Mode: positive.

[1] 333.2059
• 81.0704 — 33 [C6H9+]
• 93.0704 — 31 [C7H9+]
• 95.0860 — 45 [C7H11+]
• 105.0703 — 29 [C8H9+]
• 107.0859 — 34 [C8H11+]
• 109.0651 — 17 [C7H9O+]
• 109.1015 — 31 [C8H13+]
• 119.0857 — 29 [C9H11+]
• 121.1014 — 26 [C9H13+]
• 123.0805 — 76 [C8H11O+]
• 131.0855 — 20 [C10H11+]
• 133.1013 — 26 [C10H13+]
• 135.0806 — 18 [C9H11O+ loss of C11H18O3]
• 135.1171 — 19 [C10H15+ loss of C10H14O4]
• 143.0851 — 18 [C11H11+ loss of C9H18O4]
• 145.1013 — 32 [C11H13+ loss of C9H16O4]
• 147.1169 — 20 [C11H15+ loss of C9H14O4]
• 157.1013 — 19 [C12H13+ loss of C8H16O4]
• 159.1169 — 30 [C12H15+ loss of C8H14O4]
• 165.0912 — 21
• 171.1163 — 17 [C13H15+ loss of C7H14O4]
• 185.1327 — 22 [C14H17+ loss of C6H12O4]
• 269.1901 — 21 [C19H25O+ loss of CH2O2 + H2O]
• 273.1855 — 17
• 287.2003 — 30 [C19H27O2+ loss of CH2O2]
• 297.1855 — 30 [C20H25O2+ loss of 2 H2O]
• 315.1960 — 74 [C20H27O3+ loss of H2O]
• 333.2056 — 100 [C20H29O4+ (precursor)]
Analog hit: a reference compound | CC1CCC2(CO)C(C(=O)O)=CCCC2C1(C)CCC(CO)CCO | [M+H-2H2O]+ | delta +13.9793 | +O -H2. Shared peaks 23, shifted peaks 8. Ion formula C20H29O4+. The formula is firmer than the structure. Elutes at 9.8 min.

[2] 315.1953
• 81.0704 — 37 [C6H9+]
• 93.0703 — 22 [C7H9+]
• 95.0495 — 11 [C6H7O+]
• 95.0860 — 32 [C7H11+]
• 105.0339 — 27 [C7H5O+]
• 105.0702 — 21 [C8H9+]
• 107.0858 — 21 [C8H11+]
• 109.1015 — 24 [C8H13+]
• 119.0857 — 23 [C9H11+ loss of C11H16O3]
• 121.1014 — 20 [C9H13+ loss of C11H14O3]
• 131.0855 — 18 [C10H11+ loss of C10H16O3]
• 133.1013 — 19 [C10H13+ loss of C10H14O3]
• 135.1169 — 14 [C10H15+ loss of C10H12O3]
• 145.1011 — 20 [C11H13+ loss of C9H14O3]
• 147.1167 — 13 [C11H15+ loss of C9H12O3]
• 149.0597 — 100 [C9H9O2+ loss of C11H18O]
• 157.1011 — 16 [C12H13+ loss of C8H14O3]
• 159.1168 — 13 [C12H15+ loss of C8H12O3]
• 171.1167 — 14 [C13H15+ loss of C7H12O3]
• 185.1325 — 12 [C14H17+ loss of C6H10O3]
• 213.1274 — 11 [C15H17O+ loss of C5H10O2]
• 223.0636 — 32
• 225.0428 — 54
• 227.0220 — 12
• 269.1894 — 21
• 297.1842 — 34
• 299.0621 — 17
• 315.1948 — 62 [C20H27O3+ (precursor)]
Composition C20H27O3+; not identified further. (p = 1.00). Elutes at 9.8 min.

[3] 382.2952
• 79.0549 — 6 [C6H7+]
• 81.0705 — 12 [C6H9+]
• 89.0602 — 7
• 91.0546 — 10 [C7H7+]
• 93.0704 — 10 [C7H9+]
• 95.0860 — 19 [C7H11+]
• 107.0859 — 13 [C8H11+]
• 109.1015 — 23 [C8H13+]
• 119.0859 — 11 [C9H11+]
• 121.1013 — 11 [C9H13+]
• 131.0856 — 6 [C10H11+]
• 133.1015 — 7 [C10H13+]
• 135.1168 — 6 [C10H15+]
• 137.0961 — 7 [C9H13O+]
• 147.1167 — 7 [C11H15+]
• 149.0964 — 7 [C10H13O+]
• 151.0753 — 8 [C9H11O2+]
• 154.1227 — 100 [C9H16NO+]
• 172.1332 — 55 [C9H18NO2+]
• 210.1855 — 16 [C13H24NO+ loss of C9H16O3]
• 263.1642 — 12
• 277.1797 — 8
• 319.2633 — 8 [C21H35O2+ loss of CH5NO2]
• 329.2472 — 18 [C22H33O2+ loss of 2 H2O + NH3]
• 347.2578 — 31 [C22H35O3+ loss of H2O + NH3]
• 364.2833 — 6
• 365.2680 — 7
• 382.2991 — 13 [C22H40NO4+ (precursor)]
Composition C22H40NO4+; not identified further. (p = 0.97). Elutes at 9.8 min.

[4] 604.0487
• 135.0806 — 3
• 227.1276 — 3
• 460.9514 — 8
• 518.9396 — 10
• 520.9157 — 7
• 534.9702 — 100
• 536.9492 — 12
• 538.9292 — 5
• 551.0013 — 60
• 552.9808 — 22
No annotation. Elutes at 9.9 min.

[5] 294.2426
• 79.0548 — 36 [C6H7+]
• 81.0705 — 93 [C6H9+]
• 89.0603 — 91
• 91.0547 — 24 [C7H7+]
• 93.0704 — 65 [C7H9+]
• 95.0860 — 68 [C7H11+ loss of C11H21NO2]
• 99.0809 — 75 [C6H11O+ loss of C12H21NO]
• 105.0703 — 29 [C8H9+ loss of C10H23NO2]
• 107.0859 — 46 [C8H11+ loss of C10H21NO2]
• 109.0652 — 27 [C7H9O+ loss of C11H23NO]
• 109.1015 — 57 [C8H13+ loss of C10H19NO2]
• 119.0857 — 41 [C9H11+ loss of C9H21NO2]
• 121.1014 — 46 [C9H13+ loss of C9H19NO2]
• 126.0915 — 48 [C7H12NO+ loss of C11H20O]
• 133.1012 — 43 [C10H13+ loss of C8H19NO2]
• 135.1169 — 51 [C10H15+ loss of C8H17NO2]
• 137.0961 — 41 [C9H13O+ loss of C9H19NO]
• 151.0968 — 51
• 151.1120 — 61 [C10H15O+ loss of C8H17NO]
• 161.1324 — 64 [C12H17+ loss of C6H15NO2]
• 163.1119 — 25 [C11H15O+ loss of C7H17NO]
• 175.1481 — 25 [C13H19+ loss of C5H13NO2]
• 179.1431 — 100 [C12H19O+ loss of C6H13NO]
• 196.1696 — 38 [C12H22NO+ loss of C6H10O]
• 241.1951 — 25 [C18H25+ loss of 2 H2O + NH3]
• 259.2055 — 39 [C18H27O+ loss of H2O + NH3]
• 277.2149 — 87
• 294.2440 — 28 [C18H32NO2+ (precursor)]
Composition C18H32NO2+; not identified further. (p = 0.91). Elutes at 9.9 min.

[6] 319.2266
• 81.0705 — 40 [C6H9+]
• 93.0704 — 36 [C7H9+]
• 95.0860 — 51 [C7H11+]
• 105.0703 — 32 [C8H9+]
• 107.0859 — 47 [C8H11+]
• 109.1015 — 54 [C8H13+]
• 119.0858 — 37 [C9H11+]
• 121.1015 — 48 [C9H13+ loss of C11H18O3]
• 123.1171 — 22 [C9H15+ loss of C11H16O3]
• 131.0857 — 24 [C10H11+ loss of C10H20O3]
• 133.1012 — 43 [C10H13+ loss of C10H18O3]
• 135.1169 — 27 [C10H15+ loss of C10H16O3]
• 145.1012 — 36 [C11H13+ loss of C9H18O3]
• 147.1168 — 40 [C11H15+ loss of C9H16O3]
• 157.1012 — 29 [C12H13+ loss of C8H18O3]
• 159.1169 — 35 [C12H15+ loss of C8H16O3]
• 161.0962 — 24 [C11H13O+ loss of C9H18O2]
• 161.1324 — 22 [C12H17+ loss of C8H14O3]
• 171.1170 — 24 [C13H15+ loss of C7H16O3]
• 173.1328 — 28 [C13H17+ loss of C7H14O3]
• 185.1326 — 21 [C14H17+ loss of C6H14O3]
• 245.1533 — 25 [C16H21O2+ loss of C4H10O]
• 255.2107 — 24 [C19H27+ loss of CH2O2 + H2O]
• 261.1849 — 100 [C17H25O2+ loss of C3H6O]
• 273.2216 — 22 [C19H29O+ loss of CH2O2]
• 283.2059 — 27 [C20H27O+ loss of 2 H2O]
• 301.2166 — 77 [C20H29O2+ loss of H2O]
• 319.2270 — 74 [C20H31O3+ (precursor)]
Composition C20H31O3+; not identified further. (p = 1.00). Elutes at 9.9 min.

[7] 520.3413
• 86.0970 — 14 [C5H12N+]
• 104.1074 — 15 [C5H14NO+]
• 125.0000 — 6 [C2H6O4P+]
• 184.0733 — 100 [C5H15NO4P+]
• 520.3472 — 5
Lipid LPC 18:2 (C26H50NO7P, [M+H]+), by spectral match. Elutes at 9.9 min.

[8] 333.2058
• 81.0705 — 26 [C6H9+]
• 93.0704 — 26 [C7H9+]
• 95.0860 — 35 [C7H11+]
• 105.0702 — 19 [C8H9+]
• 107.0859 — 32 [C8H11+]
• 109.1015 — 27 [C8H13+]
• 111.0808 — 24 [C7H11O+]
• 119.0857 — 21 [C9H11+]
• 121.1015 — 22 [C9H13+]
• 122.0814 — 40
• 123.0802 — 46 [C8H11O+]
• 131.0856 — 18 [C10H11+]
• 133.1014 — 23 [C10H13+]
• 135.0805 — 15 [C9H11O+ loss of C11H18O3]
• 135.1171 — 20 [C10H15+ loss of C10H14O4]
• 145.1013 — 23 [C11H13+ loss of C9H16O4]
• 147.1169 — 19 [C11H15+ loss of C9H14O4]
• 157.1011 — 17 [C12H13+ loss of C8H16O4]
• 159.1168 — 30 [C12H15+ loss of C8H14O4]
• 171.1169 — 15 [C13H15+ loss of C7H14O4]
• 175.1119 — 15 [C12H15O+ loss of C8H14O3]
• 199.1116 — 15 [C14H15O+ loss of C6H14O3]
• 255.1744 — 30 [C18H23O+ loss of C2H6O3]
• 269.1899 — 16 [C19H25O+ loss of CH2O2 + H2O]
• 287.2005 — 19 [C19H27O2+ loss of CH2O2]
• 297.1850 — 35 [C20H25O2+ loss of 2 H2O]
• 315.1956 — 100 [C20H27O3+ loss of H2O]
• 333.2068 — 72 [C20H29O4+ (precursor)]
Composition C20H29O4+; not identified further. (p = 1.00). Elutes at 9.9 min.

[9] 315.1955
• 81.0705 — 38 [C6H9+]
• 93.0703 — 26 [C7H9+]
• 95.0860 — 52 [C7H11+]
• 105.0339 — 18 [C7H5O+]
• 105.0703 — 25 [C8H9+]
• 107.0859 — 32 [C8H11+]
• 109.1015 — 32 [C8H13+]
• 111.0445 — 17 [C6H7O2+]
• 119.0858 — 25 [C9H11+ loss of C11H16O3]
• 121.1014 — 27 [C9H13+ loss of C11H14O3]
• 131.0859 — 19 [C10H11+ loss of C10H16O3]
• 133.1013 — 30 [C10H13+ loss of C10H14O3]
• 135.1169 — 21 [C10H15+ loss of C10H12O3]
• 145.1011 — 22 [C11H13+ loss of C9H14O3]
• 147.1169 — 16 [C11H15+ loss of C9H12O3]
• 149.0597 — 65 [C9H9O2+ loss of C11H18O]
• 157.1011 — 22 [C12H13+ loss of C8H14O3]
• 159.1169 — 27 [C12H15+ loss of C8H12O3]
• 161.0963 — 15 [C11H13O+ loss of C9H14O2]
• 171.1167 — 19 [C13H15+ loss of C7H12O3]
• 187.1120 — 16 [C13H15O+ loss of C7H12O2]
• 213.1277 — 17 [C15H17O+ loss of C5H10O2]
• 223.0637 — 22
• 225.0427 — 34
• 255.1737 — 17
• 269.1900 — 38 [C19H25O+ loss of CH2O2]
• 297.1848 — 59 [C20H25O2+ loss of H2O]
• 315.1953 — 100 [C20H27O3+ (precursor)]
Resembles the [M+H]+ spectrum of pinusolidic acid (C=C1CCC2C(C)(C(=O)O)CCCC2(C)C1CCC1=CCOC1=O, m/z 333.2060); the precursor differs by -H2O. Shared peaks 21, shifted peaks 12. Ion formula C20H27O3+. The formula is firmer than the structure. Co-elutes with scan 8, which gives this ion as a fragment: possibly formed in the source. Elutes at 9.9 min.

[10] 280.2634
• 79.0549 — 11 [C6H7+]
• 81.0705 — 85 [C6H9+ loss of C12H25NO]
• 83.0861 — 45 [C6H11+ loss of C12H23NO]
• 91.0547 — 16 [C7H7+ loss of C11H27NO]
• 93.0704 — 26 [C7H9+ loss of C11H25NO]
• 95.0860 — 100 [C7H11+ loss of C11H23NO]
• 97.0654 — 13 [C6H9O+ loss of C12H25N]
• 97.1017 — 37 [C7H13+ loss of C11H21NO]
• 100.0761 — 17 [C5H10NO+ loss of C13H24]
• 105.0702 — 19 [C8H9+ loss of C10H25NO]
• 107.0859 — 25 [C8H11+ loss of C10H23NO]
• 109.1015 — 65 [C8H13+ loss of C10H21NO]
• 114.0916 — 17 [C6H12NO+ loss of C12H22]
• 119.0858 — 26 [C9H11+ loss of C9H23NO]
• 121.1014 — 29 [C9H13+ loss of C9H21NO]
• 123.1171 — 32 [C9H15+ loss of C9H19NO]
• 133.1013 — 40 [C10H13+ loss of C8H21NO]
• 135.1169 — 24 [C10H15+ loss of C8H19NO]
• 137.1326 — 13 [C10H17+ loss of C8H17NO]
• 147.1168 — 27 [C11H15+ loss of C7H19NO]
• 149.1325 — 21 [C11H17+ loss of C7H17NO]
• 161.1326 — 25
• 163.1481 — 16 [C12H19+ loss of C6H15NO]
• 175.1481 — 14
• 189.1639 — 12
• 245.2264 — 65 [C18H29+ loss of H2O + NH3]
• 263.2369 — 59 [C18H31O+ loss of NH3]
• 280.2637 — 45 [C18H34NO+ (precursor)]
Composition C18H34NO+; not identified further. Class: Fatty Acyls. (p = 0.99). Elutes at 9.9 min.

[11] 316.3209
• 81.0706 — 1 [C6H9+]
• 85.1018 — 2 [C6H13+]
• 88.0762 — 11
• 93.0704 — 1 [C7H9+]
• 95.0861 — 1 [C7H11+]
• 102.0918 — 2
• 106.0866 — 18
• 107.0858 — 1
• 109.1014 — 1
• 120.1022 — 1
• 127.0576 — 1
• 135.1168 — 1 [C10H15+ loss of C9H27NO2]
• 157.1039 — 1
• 169.1046 — 7
• 186.1311 — 2
• 215.1101 — 6
• 232.1365 — 3
• 267.1951 — 1
• 270.1893 — 1
• 298.1878 — 1
• 298.3105 — 3 [C19H40NO+ loss of H2O]
• 316.3212 — 100 [C19H42NO2+ (precursor)]
Composition C19H42NO2+; not identified further. (p = 1.00). Elutes at 10.0 min.

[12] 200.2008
• 81.0705 — 1 [C6H9+ loss of C6H17NO]
• 83.0861 — 1 [C6H11+ loss of C6H15NO]
• 85.0653 — 1 [C5H9O+ loss of C7H17N]
• 85.1017 — 1 [C6H13+ loss of C6H13NO]
• 88.0762 — 16 [C4H10NO+ loss of C8H16]
• 95.0860 — 2 [C7H11+ loss of C5H15NO]
• 97.1018 — 1
• 100.0760 — 1 [C5H10NO+ loss of C7H16]
• 102.0918 — 10 [C5H12NO+ loss of C7H14]
• 116.1073 — 4 [C6H14NO+ loss of C6H12]
• 130.1227 — 1 [C7H16NO+ loss of C5H10]
• 144.1382 — 1 [C8H18NO+ loss of C4H8]
• 182.1542 — 1
• 200.2009 — 100 [C12H26NO+ (precursor)]
Likely formula C12H25NO ([M+H]+, ion C12H26NO+). (p = 0.98). Elutes at 10.0 min.
Structure candidates for C12H25NO [M+H]+, most likely first: Dodecanamide, CCCCCCCCCCCC(N)=O 0.44; N,N-Dimethyldecanamide, CCCCCCCCCC(=O)N(C)C 0.05; none of these 0.51

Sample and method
Source given for the study: environmental samples
MS platform: Q Exactive
Preparation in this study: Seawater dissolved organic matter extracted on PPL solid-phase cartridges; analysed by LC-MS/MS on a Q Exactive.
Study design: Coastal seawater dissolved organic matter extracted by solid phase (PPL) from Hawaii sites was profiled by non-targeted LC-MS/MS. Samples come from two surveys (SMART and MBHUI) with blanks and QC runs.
Sample: material: seawater dissolved organic matter (PPL extract); extract: PPL solid phase extraction; setting: coastal survey (MBHUI)
Title: Hawaii SMART and MBHUI coastal survey by LC-MS/MS
